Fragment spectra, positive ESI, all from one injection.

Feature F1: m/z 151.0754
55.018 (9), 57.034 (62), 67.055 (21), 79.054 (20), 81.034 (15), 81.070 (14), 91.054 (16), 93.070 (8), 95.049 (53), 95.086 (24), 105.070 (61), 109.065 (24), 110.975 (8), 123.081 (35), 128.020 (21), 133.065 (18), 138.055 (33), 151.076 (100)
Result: The ion is C9H11O2+. Observed at 195 s.
Assigned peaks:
151.076: C9H11O2+ (precursor)
133.065: C9H9O+ loss of H2O
123.081: C8H11O+ loss of CO
109.065: C7H9O+ loss of C2H2O
105.070: C8H9+ loss of CH2O2
95.086: C7H11+ loss of C2O2
95.049: C6H7O+ loss of C3H4O
93.070: C7H9+ loss of C2H2O2
91.054: C7H7+ loss of C2H4O2
81.070: C6H9+ loss of C3H2O2
81.034: C5H5O+ loss of C4H6O
79.054: C6H7+ loss of C3H4O2
67.055: C5H7+ loss of C4H4O2
57.034: C3H5O+ loss of C6H6O
55.018: C3H3O+ loss of C6H8O

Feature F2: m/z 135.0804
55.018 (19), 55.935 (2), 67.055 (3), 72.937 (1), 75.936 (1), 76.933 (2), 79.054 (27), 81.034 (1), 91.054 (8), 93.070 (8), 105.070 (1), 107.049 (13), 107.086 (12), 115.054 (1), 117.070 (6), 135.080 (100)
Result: The ion is C9H11O+. Observed at 214 s.
Assigned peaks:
135.080: C9H11O+ (precursor)
117.070: C9H9+ loss of H2O
107.086: C8H11+ loss of CO
107.049: C7H7O+ loss of C2H4
105.070: C8H9+ loss of CH2O
93.070: C7H9+ loss of C2H2O
91.054: C7H7+ loss of C2H4O
79.054: C6H7+ loss of C3H4O
67.055: C5H7+ loss of C4H4O
55.018: C3H3O+ loss of C6H8
Ranked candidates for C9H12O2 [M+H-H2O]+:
3a-hydroxy-5,6,7,7a-tetrahydro-4H-inden-1-one, O=C1C=CC2(O)CCCCC12: 5%
7-hydroxy-3a,4,5,6,7,7a-hexahydroinden-1-one, O=C1C=CC2CCCC(O)C12: 3%
3-(cyclohexen-1-yl)prop-2-enoic acid, O=C(O)C=CC1=CCCCC1: 3%
none of these: 89%

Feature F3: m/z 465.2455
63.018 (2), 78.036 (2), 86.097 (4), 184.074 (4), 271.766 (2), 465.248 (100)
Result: No confident match or formula. Observed at 225 s.

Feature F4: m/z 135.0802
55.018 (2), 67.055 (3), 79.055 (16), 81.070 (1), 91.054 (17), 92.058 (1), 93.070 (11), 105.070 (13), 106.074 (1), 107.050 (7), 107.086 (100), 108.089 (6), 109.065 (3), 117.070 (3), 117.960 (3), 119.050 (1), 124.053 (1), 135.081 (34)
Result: The ion is C9H11O+. Class: Benzene and substituted derivatives. Observed at 275 s.
Assigned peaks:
135.081: C9H11O+ (precursor)
107.086: C8H11+ loss of CO
107.050: C7H7O+ loss of C2H4
105.070: C8H9+ loss of CH2O
93.070: C7H9+ loss of C2H2O
91.054: C7H7+ loss of C2H4O
79.055: C6H7+ loss of C3H4O

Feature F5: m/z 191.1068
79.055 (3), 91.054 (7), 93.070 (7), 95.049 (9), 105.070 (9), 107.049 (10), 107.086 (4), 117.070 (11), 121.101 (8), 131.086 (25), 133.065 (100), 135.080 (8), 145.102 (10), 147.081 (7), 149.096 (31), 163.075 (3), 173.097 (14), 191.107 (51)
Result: The ion is C12H15O2+. Observed at 291 s.
Assigned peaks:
191.107: C12H15O2+ (precursor)
173.097: C12H13O+ loss of H2O
149.096: C10H13O+ loss of C2H2O
147.081: C10H11O+ loss of C2H4O
145.102: C11H13+ loss of CH2O2
135.080: C9H11O+ loss of C3H4O
133.065: C9H9O+ loss of C3H6O
131.086: C10H11+ loss of C2H4O2
121.101: C9H13+ loss of C3H2O2
117.070: C9H9+ loss of C3H6O2
107.049: C7H7O+ loss of C5H8O
105.070: C8H9+ loss of C4H6O2
95.049: C6H7O+ loss of C6H8O
93.070: C7H9+ loss of C5H6O2
91.054: C7H7+ loss of C5H8O2
Ranked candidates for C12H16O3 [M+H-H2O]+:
CC(=O)CCCC=CC1CC=CC(=O)O1 (in silico): 4%
1-[(2R,5S)-5-(furan-3-yl)-2-methyloxolan-2-yl]propan-2-one, CC(=O)CC1(C)CCC(c2ccoc2)O1: 4%
2-[4-oxo-5-[(Z)-pent-2-enyl]cyclopent-2-en-1-yl]acetic acid, CCC=CCC1C(=O)C=CC1CC(=O)O: 4%
none of these: 88%

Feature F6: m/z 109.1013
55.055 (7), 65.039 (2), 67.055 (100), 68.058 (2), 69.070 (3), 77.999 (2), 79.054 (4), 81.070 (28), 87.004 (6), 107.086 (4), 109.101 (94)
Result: The ion is C8H13+. Observed at 305 s.
Assigned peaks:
109.101: C8H13+ (precursor)
81.070: C6H9+ loss of C2H4
79.054: C6H7+ loss of C2H6
67.055: C5H7+ loss of C3H6
55.055: C4H7+ loss of C4H6

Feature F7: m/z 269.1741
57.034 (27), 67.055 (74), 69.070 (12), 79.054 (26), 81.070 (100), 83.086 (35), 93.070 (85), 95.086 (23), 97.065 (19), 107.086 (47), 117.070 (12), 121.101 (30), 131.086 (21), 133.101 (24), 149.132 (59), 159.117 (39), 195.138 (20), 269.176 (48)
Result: The ion is C15H25O4+. Observed at 311 s.
Assigned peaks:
269.176: C15H25O4+ (precursor)
195.138: C12H19O2+ loss of C3H6O2
159.117: C12H15+ loss of C3H10O4
149.132: C11H17+ loss of C4H8O4
133.101: C10H13+ loss of C5H12O4
131.086: C10H11+ loss of C5H14O4
121.101: C9H13+ loss of C6H12O4
117.070: C9H9+ loss of C6H16O4
107.086: C8H11+ loss of C7H14O4
97.065: C6H9O+ loss of C9H16O3
95.086: C7H11+ loss of C8H14O4
93.070: C7H9+ loss of C8H16O4
83.086: C6H11+ loss of C9H14O4
81.070: C6H9+ loss of C9H16O4
79.054: C6H7+ loss of C9H18O4
69.070: C5H9+
67.055: C5H7+
57.034: C3H5O+

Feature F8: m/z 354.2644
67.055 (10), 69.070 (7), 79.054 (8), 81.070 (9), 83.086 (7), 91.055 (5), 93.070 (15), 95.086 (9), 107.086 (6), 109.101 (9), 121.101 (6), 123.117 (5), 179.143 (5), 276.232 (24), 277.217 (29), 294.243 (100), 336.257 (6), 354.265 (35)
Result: The ion is C20H36NO4+. Observed at 311 s.
Assigned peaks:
354.265: C20H36NO4+ (precursor)
294.243: C18H32NO2+ loss of C2H4O2
277.217: C18H29O2+ loss of C2H7NO2
276.232: C18H30NO+ loss of C2H6O3
179.143: C12H19O+ loss of C8H17NO3
123.117: C9H15+
121.101: C9H13+
109.101: C8H13+
107.086: C8H11+
95.086: C7H11+
93.070: C7H9+
91.055: C7H7+
83.086: C6H11+
81.070: C6H9+
79.054: C6H7+
69.070: C5H9+
67.055: C5H7+

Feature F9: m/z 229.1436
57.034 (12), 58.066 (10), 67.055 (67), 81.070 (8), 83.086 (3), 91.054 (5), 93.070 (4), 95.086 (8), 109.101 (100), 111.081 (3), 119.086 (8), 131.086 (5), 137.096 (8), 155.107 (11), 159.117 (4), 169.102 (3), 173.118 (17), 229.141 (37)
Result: Ion C12H21O4+, likely [M+H]+ of C12H20O4; structure open. Observed at 323 s.
Assigned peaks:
173.118: C9H17O3+ loss of C3H4O
155.107: C9H15O2+ loss of C3H6O2
137.096: C9H13O+ loss of C3H8O3
131.086: C10H11+ loss of C2H10O4
119.086: C9H11+ loss of C3H10O4
109.101: C8H13+ loss of C4H8O4
95.086: C7H11+ loss of C5H10O4
91.054: C7H7+ loss of C5H14O4
81.070: C6H9+ loss of C6H12O4
67.055: C5H7+ loss of C7H14O4
57.034: C3H5O+ loss of C9H16O3

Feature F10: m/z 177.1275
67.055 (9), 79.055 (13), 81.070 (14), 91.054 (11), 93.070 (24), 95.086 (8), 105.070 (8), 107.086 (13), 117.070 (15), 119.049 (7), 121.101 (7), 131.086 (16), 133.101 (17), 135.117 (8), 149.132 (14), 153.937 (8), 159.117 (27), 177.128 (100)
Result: The ion is C12H17O+. Observed at 330 s.
Assigned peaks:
177.128: C12H17O+ (precursor)
159.117: C12H15+ loss of H2O
149.132: C11H17+ loss of CO
135.117: C10H15+ loss of C2H2O
133.101: C10H13+ loss of C2H4O
131.086: C10H11+ loss of C2H6O
121.101: C9H13+ loss of C3H4O
119.049: C8H7O+ loss of C4H10
117.070: C9H9+ loss of C3H8O
107.086: C8H11+ loss of C4H6O
105.070: C8H9+ loss of C4H8O
95.086: C7H11+ loss of C5H6O
93.070: C7H9+ loss of C5H8O
91.054: C7H7+ loss of C5H10O
81.070: C6H9+ loss of C6H8O
79.055: C6H7+ loss of C6H10O
67.055: C5H7+ loss of C7H10O

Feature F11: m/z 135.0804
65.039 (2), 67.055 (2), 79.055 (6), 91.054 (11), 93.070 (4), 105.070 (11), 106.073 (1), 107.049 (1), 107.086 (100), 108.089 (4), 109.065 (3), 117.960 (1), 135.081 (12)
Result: The ion is C9H11O+. Class: Benzene and substituted derivatives. Observed at 332 s.
Assigned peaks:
135.081: C9H11O+ (precursor)
107.086: C8H11+ loss of CO
105.070: C8H9+ loss of CH2O
91.054: C7H7+ loss of C2H4O
79.055: C6H7+ loss of C3H4O

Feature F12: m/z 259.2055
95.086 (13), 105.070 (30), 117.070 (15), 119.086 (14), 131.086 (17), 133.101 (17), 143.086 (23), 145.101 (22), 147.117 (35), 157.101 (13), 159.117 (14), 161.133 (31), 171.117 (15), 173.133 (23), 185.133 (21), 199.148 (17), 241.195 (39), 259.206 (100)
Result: The ion is C18H27O+. Class: Fatty Acyls. Observed at 335 s.
Assigned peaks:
259.206: C18H27O+ (precursor)
241.195: C18H25+ loss of H2O
199.148: C15H19+ loss of C3H8O
185.133: C14H17+ loss of C4H10O
173.133: C13H17+ loss of C5H10O
171.117: C13H15+ loss of C5H12O
161.133: C12H17+ loss of C6H10O
159.117: C12H15+ loss of C6H12O
157.101: C12H13+ loss of C6H14O
147.117: C11H15+ loss of C7H12O
145.101: C11H13+ loss of C7H14O
143.086: C11H11+ loss of C7H16O
133.101: C10H13+ loss of C8H14O
131.086: C10H11+ loss of C8H16O
119.086: C9H11+ loss of C9H16O
117.070: C9H9+ loss of C9H18O
105.070: C8H9+ loss of C10H18O
95.086: C7H11+ loss of C11H16O

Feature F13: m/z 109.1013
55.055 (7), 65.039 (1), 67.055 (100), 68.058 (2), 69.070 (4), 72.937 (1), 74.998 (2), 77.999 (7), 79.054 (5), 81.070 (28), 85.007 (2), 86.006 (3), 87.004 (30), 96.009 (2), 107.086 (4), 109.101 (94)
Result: The ion is C8H13+. Observed at 343 s.
Assigned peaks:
109.101: C8H13+ (precursor)
81.070: C6H9+ loss of C2H4
79.054: C6H7+ loss of C2H6
67.055: C5H7+ loss of C3H6
55.055: C4H7+ loss of C4H6

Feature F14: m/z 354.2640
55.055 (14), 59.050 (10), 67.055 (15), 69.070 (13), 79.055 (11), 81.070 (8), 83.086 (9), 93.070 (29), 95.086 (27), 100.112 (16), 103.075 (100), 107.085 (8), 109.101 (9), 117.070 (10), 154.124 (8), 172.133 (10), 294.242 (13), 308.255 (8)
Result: The ion is C20H36NO4+. Observed at 344 s.
Assigned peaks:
294.242: C18H32NO2+ loss of C2H4O2
172.133: C9H18NO2+ loss of C11H18O2
154.124: C9H16NO+
117.070: C9H9+
109.101: C8H13+
107.085: C8H11+
103.075: C5H11O2+
100.112: C6H14N+
95.086: C7H11+
93.070: C7H9+
83.086: C6H11+
81.070: C6H9+
79.055: C6H7+
69.070: C5H9+
67.055: C5H7+
59.050: C3H7O+
55.055: C4H7+

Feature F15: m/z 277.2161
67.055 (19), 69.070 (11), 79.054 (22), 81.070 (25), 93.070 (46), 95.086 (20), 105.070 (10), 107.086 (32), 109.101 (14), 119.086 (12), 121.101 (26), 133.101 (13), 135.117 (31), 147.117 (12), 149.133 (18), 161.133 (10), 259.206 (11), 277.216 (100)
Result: The ion is C18H29O2+. Observed at 346 s.
Assigned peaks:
277.216: C18H29O2+ (precursor)
259.206: C18H27O+ loss of H2O
161.133: C12H17+ loss of C6H12O2
149.133: C11H17+ loss of C7H12O2
147.117: C11H15+ loss of C7H14O2
135.117: C10H15+ loss of C8H14O2
133.101: C10H13+ loss of C8H16O2
121.101: C9H13+ loss of C9H16O2
119.086: C9H11+ loss of C9H18O2
109.101: C8H13+ loss of C10H16O2
107.086: C8H11+ loss of C10H18O2
105.070: C8H9+ loss of C10H20O2
95.086: C7H11+ loss of C11H18O2
93.070: C7H9+ loss of C11H20O2
81.070: C6H9+ loss of C12H20O2
79.054: C6H7+ loss of C12H22O2
69.070: C5H9+
67.055: C5H7+

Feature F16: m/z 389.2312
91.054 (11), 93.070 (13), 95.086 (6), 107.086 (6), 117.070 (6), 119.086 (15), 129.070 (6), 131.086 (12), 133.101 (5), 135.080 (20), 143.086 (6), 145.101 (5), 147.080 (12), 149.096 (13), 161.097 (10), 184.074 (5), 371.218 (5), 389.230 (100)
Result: No confident match or formula. Observed at 347 s.

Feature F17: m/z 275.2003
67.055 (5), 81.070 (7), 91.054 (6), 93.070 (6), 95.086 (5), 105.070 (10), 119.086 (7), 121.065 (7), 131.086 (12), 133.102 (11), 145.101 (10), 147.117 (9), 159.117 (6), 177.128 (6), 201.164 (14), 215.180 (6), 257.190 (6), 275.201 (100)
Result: The ion is C18H27O2+. Observed at 352 s.
Assigned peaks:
275.201: C18H27O2+ (precursor)
257.190: C18H25O+ loss of H2O
215.180: C16H23+ loss of C2H4O2
201.164: C15H21+ loss of C3H6O2
177.128: C12H17O+ loss of C6H10O
159.117: C12H15+ loss of C6H12O2
147.117: C11H15+ loss of C7H12O2
145.101: C11H13+ loss of C7H14O2
133.102: C10H13+ loss of C8H14O2
131.086: C10H11+ loss of C8H16O2
121.065: C8H9O+ loss of C10H18O
119.086: C9H11+ loss of C9H16O2
105.070: C8H9+ loss of C10H18O2
95.086: C7H11+ loss of C11H16O2
93.070: C7H9+ loss of C11H18O2
91.054: C7H7+ loss of C11H20O2
81.070: C6H9+ loss of C12H18O2
67.055: C5H7+

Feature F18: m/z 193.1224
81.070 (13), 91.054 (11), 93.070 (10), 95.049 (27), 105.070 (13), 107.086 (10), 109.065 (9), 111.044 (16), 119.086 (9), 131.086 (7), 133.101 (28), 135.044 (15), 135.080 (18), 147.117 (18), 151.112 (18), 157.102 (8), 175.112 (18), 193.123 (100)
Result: The ion is C12H17O2+. Observed at 357 s.
Assigned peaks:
193.123: C12H17O2+ (precursor)
175.112: C12H15O+ loss of H2O
157.102: C12H13+ loss of 2 H2O
151.112: C10H15O+ loss of C2H2O
147.117: C11H15+ loss of CH2O2
135.080: C9H11O+ loss of C3H6O
135.044: C8H7O2+ loss of C4H10
133.101: C10H13+ loss of C2H4O2
131.086: C10H11+ loss of C2H6O2
119.086: C9H11+ loss of C3H6O2
111.044: C6H7O2+ loss of C6H10
109.065: C7H9O+ loss of C5H8O
107.086: C8H11+ loss of C4H6O2
105.070: C8H9+ loss of C4H8O2
95.049: C6H7O+ loss of C6H10O
93.070: C7H9+ loss of C5H8O2
91.054: C7H7+ loss of C5H10O2
81.070: C6H9+ loss of C6H8O2

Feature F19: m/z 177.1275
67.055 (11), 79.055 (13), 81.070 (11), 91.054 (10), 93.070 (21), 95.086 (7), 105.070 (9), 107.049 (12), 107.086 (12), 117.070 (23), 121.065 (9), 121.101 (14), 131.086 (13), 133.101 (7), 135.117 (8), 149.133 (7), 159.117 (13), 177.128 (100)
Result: The ion is C12H17O+. Observed at 361 s.
Assigned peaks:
177.128: C12H17O+ (precursor)
159.117: C12H15+ loss of H2O
149.133: C11H17+ loss of CO
135.117: C10H15+ loss of C2H2O
133.101: C10H13+ loss of C2H4O
131.086: C10H11+ loss of C2H6O
121.101: C9H13+ loss of C3H4O
121.065: C8H9O+ loss of C4H8
117.070: C9H9+ loss of C3H8O
107.086: C8H11+ loss of C4H6O
107.049: C7H7O+ loss of C5H10
105.070: C8H9+ loss of C4H8O
95.086: C7H11+ loss of C5H6O
93.070: C7H9+ loss of C5H8O
91.054: C7H7+ loss of C5H10O
81.070: C6H9+ loss of C6H8O
79.055: C6H7+ loss of C6H10O
67.055: C5H7+ loss of C7H10O

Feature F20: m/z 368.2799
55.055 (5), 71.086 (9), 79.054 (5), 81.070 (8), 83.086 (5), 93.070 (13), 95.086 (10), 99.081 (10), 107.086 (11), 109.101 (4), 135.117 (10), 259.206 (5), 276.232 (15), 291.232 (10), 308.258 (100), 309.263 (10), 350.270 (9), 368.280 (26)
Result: The ion is C21H38NO4+. Observed at 382 s.
Assigned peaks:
368.280: C21H38NO4+ (precursor)
350.270: C21H36NO3+ loss of H2O
308.258: C19H34NO2+ loss of C2H4O2
291.232: C19H31O2+ loss of C2H7NO2
276.232: C18H30NO+ loss of C3H8O3
259.206: C18H27O+ loss of C3H11NO3
135.117: C10H15+
109.101: C8H13+
107.086: C8H11+
99.081: C6H11O+
95.086: C7H11+
93.070: C7H9+
83.086: C6H11+
81.070: C6H9+
79.054: C6H7+
71.086: C5H11+
55.055: C4H7+

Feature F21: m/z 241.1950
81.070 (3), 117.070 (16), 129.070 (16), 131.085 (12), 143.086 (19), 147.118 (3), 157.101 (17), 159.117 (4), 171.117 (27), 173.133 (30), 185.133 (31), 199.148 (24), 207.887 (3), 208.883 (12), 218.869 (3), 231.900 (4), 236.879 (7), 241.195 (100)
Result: The ion is C18H25+. Observed at 383 s.
Assigned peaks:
241.195: C18H25+ (precursor)
199.148: C15H19+ loss of C3H6
185.133: C14H17+ loss of C4H8
173.133: C13H17+ loss of C5H8
171.117: C13H15+ loss of C5H10
159.117: C12H15+ loss of C6H10
157.101: C12H13+ loss of C6H12
147.118: C11H15+ loss of C7H10
143.086: C11H11+ loss of C7H14
131.085: C10H11+ loss of C8H14
129.070: C10H9+ loss of C8H16
117.070: C9H9+ loss of C9H16
81.070: C6H9+ loss of C12H16

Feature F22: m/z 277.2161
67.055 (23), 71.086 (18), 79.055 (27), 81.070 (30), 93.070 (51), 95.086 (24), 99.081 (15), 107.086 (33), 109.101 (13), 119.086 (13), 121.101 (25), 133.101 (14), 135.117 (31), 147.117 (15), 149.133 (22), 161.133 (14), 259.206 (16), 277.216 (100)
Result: The ion is C18H29O2+. Observed at 383 s.
Assigned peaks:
277.216: C18H29O2+ (precursor)
259.206: C18H27O+ loss of H2O
161.133: C12H17+ loss of C6H12O2
149.133: C11H17+ loss of C7H12O2
147.117: C11H15+ loss of C7H14O2
135.117: C10H15+ loss of C8H14O2
133.101: C10H13+ loss of C8H16O2
121.101: C9H13+ loss of C9H16O2
119.086: C9H11+ loss of C9H18O2
109.101: C8H13+ loss of C10H16O2
107.086: C8H11+ loss of C10H18O2
99.081: C6H11O+ loss of C12H18O
95.086: C7H11+ loss of C11H18O2
93.070: C7H9+ loss of C11H20O2
81.070: C6H9+ loss of C12H20O2
79.055: C6H7+ loss of C12H22O2
71.086: C5H11+
67.055: C5H7+

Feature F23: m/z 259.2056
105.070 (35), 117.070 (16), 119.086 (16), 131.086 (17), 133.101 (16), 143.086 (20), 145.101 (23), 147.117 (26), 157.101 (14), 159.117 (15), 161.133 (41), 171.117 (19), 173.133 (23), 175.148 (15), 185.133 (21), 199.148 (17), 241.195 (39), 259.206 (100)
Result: The ion is C18H27O+. Class: Fatty Acyls. Observed at 392 s.
Assigned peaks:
259.206: C18H27O+ (precursor)
241.195: C18H25+ loss of H2O
199.148: C15H19+ loss of C3H8O
185.133: C14H17+ loss of C4H10O
175.148: C13H19+ loss of C5H8O
173.133: C13H17+ loss of C5H10O
171.117: C13H15+ loss of C5H12O
161.133: C12H17+ loss of C6H10O
159.117: C12H15+ loss of C6H12O
157.101: C12H13+ loss of C6H14O
147.117: C11H15+ loss of C7H12O
145.101: C11H13+ loss of C7H14O
143.086: C11H11+ loss of C7H16O
133.101: C10H13+ loss of C8H14O
131.086: C10H11+ loss of C8H16O
119.086: C9H11+ loss of C9H16O
117.070: C9H9+ loss of C9H18O
105.070: C8H9+ loss of C10H18O

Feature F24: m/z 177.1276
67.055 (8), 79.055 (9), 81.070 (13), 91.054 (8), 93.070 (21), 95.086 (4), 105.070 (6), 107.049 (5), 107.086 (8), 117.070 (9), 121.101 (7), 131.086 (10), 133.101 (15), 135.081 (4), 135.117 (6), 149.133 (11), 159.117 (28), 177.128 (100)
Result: The ion is C12H17O+. Observed at 393 s.
Assigned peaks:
177.128: C12H17O+ (precursor)
159.117: C12H15+ loss of H2O
149.133: C11H17+ loss of CO
135.117: C10H15+ loss of C2H2O
135.081: C9H11O+ loss of C3H6
133.101: C10H13+ loss of C2H4O
131.086: C10H11+ loss of C2H6O
121.101: C9H13+ loss of C3H4O
117.070: C9H9+ loss of C3H8O
107.086: C8H11+ loss of C4H6O
107.049: C7H7O+ loss of C5H10
105.070: C8H9+ loss of C4H8O
95.086: C7H11+ loss of C5H6O
93.070: C7H9+ loss of C5H8O
91.054: C7H7+ loss of C5H10O
81.070: C6H9+ loss of C6H8O
79.055: C6H7+ loss of C6H10O
67.055: C5H7+ loss of C7H10O

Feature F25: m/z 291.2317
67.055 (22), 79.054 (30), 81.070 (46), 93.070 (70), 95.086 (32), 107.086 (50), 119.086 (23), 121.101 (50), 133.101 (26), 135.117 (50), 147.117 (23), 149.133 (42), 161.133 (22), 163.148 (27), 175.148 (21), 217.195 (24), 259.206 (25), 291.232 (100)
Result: The ion is C19H31O2+. Class: Fatty Acyls. Observed at 404 s.
Assigned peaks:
291.232: C19H31O2+ (precursor)
259.206: C18H27O+ loss of CH4O
217.195: C16H25+ loss of C3H6O2
175.148: C13H19+ loss of C6H12O2
163.148: C12H19+ loss of C7H12O2
161.133: C12H17+ loss of C7H14O2
149.133: C11H17+ loss of C8H14O2
147.117: C11H15+ loss of C8H16O2
135.117: C10H15+ loss of C9H16O2
133.101: C10H13+ loss of C9H18O2
121.101: C9H13+ loss of C10H18O2
119.086: C9H11+ loss of C10H20O2
107.086: C8H11+ loss of C11H20O2
95.086: C7H11+ loss of C12H20O2
93.070: C7H9+ loss of C12H22O2
81.070: C6H9+
79.054: C6H7+
67.055: C5H7+

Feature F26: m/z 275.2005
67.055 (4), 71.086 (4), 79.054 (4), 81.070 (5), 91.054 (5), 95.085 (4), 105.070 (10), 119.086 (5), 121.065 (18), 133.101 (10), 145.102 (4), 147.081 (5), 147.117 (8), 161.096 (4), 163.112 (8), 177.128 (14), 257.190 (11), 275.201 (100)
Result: The ion is C18H27O2+. Observed at 410 s.
Assigned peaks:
275.201: C18H27O2+ (precursor)
257.190: C18H25O+ loss of H2O
177.128: C12H17O+ loss of C6H10O
163.112: C11H15O+ loss of C7H12O
161.096: C11H13O+ loss of C7H14O
147.117: C11H15+ loss of C7H12O2
147.081: C10H11O+ loss of C8H16O
145.102: C11H13+ loss of C7H14O2
133.101: C10H13+ loss of C8H14O2
121.065: C8H9O+ loss of C10H18O
119.086: C9H11+ loss of C9H16O2
105.070: C8H9+ loss of C10H18O2
95.085: C7H11+ loss of C11H16O2
91.054: C7H7+ loss of C11H20O2
81.070: C6H9+ loss of C12H18O2
79.054: C6H7+ loss of C12H20O2
71.086: C5H11+
67.055: C5H7+

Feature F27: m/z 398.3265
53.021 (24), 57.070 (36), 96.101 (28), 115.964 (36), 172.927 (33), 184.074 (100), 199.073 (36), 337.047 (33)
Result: No annotation. Observed at 418 s.

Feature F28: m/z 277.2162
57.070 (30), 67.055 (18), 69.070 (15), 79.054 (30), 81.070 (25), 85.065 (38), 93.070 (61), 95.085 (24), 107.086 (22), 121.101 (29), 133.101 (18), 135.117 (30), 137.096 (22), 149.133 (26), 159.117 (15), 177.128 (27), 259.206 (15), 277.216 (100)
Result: The ion is C18H29O2+. Observed at 444 s.
Assigned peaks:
277.216: C18H29O2+ (precursor)
259.206: C18H27O+ loss of H2O
177.128: C12H17O+ loss of C6H12O
159.117: C12H15+ loss of C6H14O2
149.133: C11H17+ loss of C7H12O2
137.096: C9H13O+ loss of C9H16O
135.117: C10H15+ loss of C8H14O2
133.101: C10H13+ loss of C8H16O2
121.101: C9H13+ loss of C9H16O2
107.086: C8H11+ loss of C10H18O2
95.085: C7H11+ loss of C11H18O2
93.070: C7H9+ loss of C11H20O2
85.065: C5H9O+ loss of C13H20O
81.070: C6H9+ loss of C12H20O2
79.054: C6H7+ loss of C12H22O2
69.070: C5H9+
67.055: C5H7+
57.070: C4H9+

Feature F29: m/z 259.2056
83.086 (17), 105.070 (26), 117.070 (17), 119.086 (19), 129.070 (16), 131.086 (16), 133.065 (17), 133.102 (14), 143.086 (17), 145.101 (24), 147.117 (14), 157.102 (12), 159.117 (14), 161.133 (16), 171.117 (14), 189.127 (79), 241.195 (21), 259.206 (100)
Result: The ion is C18H27O+. Class: Fatty Acyls. Observed at 448 s.
Assigned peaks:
259.206: C18H27O+ (precursor)
241.195: C18H25+ loss of H2O
189.127: C13H17O+ loss of C5H10
171.117: C13H15+ loss of C5H12O
161.133: C12H17+ loss of C6H10O
159.117: C12H15+ loss of C6H12O
157.102: C12H13+ loss of C6H14O
147.117: C11H15+ loss of C7H12O
145.101: C11H13+ loss of C7H14O
143.086: C11H11+ loss of C7H16O
133.102: C10H13+ loss of C8H14O
133.065: C9H9O+ loss of C9H18
131.086: C10H11+ loss of C8H16O
129.070: C10H9+ loss of C8H18O
119.086: C9H11+ loss of C9H16O
117.070: C9H9+ loss of C9H18O
105.070: C8H9+ loss of C10H18O
83.086: C6H11+ loss of C12H16O

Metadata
Sample origin: Mus musculus
Acquired on: Q Exactive
Preparation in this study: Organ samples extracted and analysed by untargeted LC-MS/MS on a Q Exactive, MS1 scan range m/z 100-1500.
This injection: material: heart; sex: female
Dataset: ABX 3D Mouse Plates 22-28
Keywords: 3DMouse
Repository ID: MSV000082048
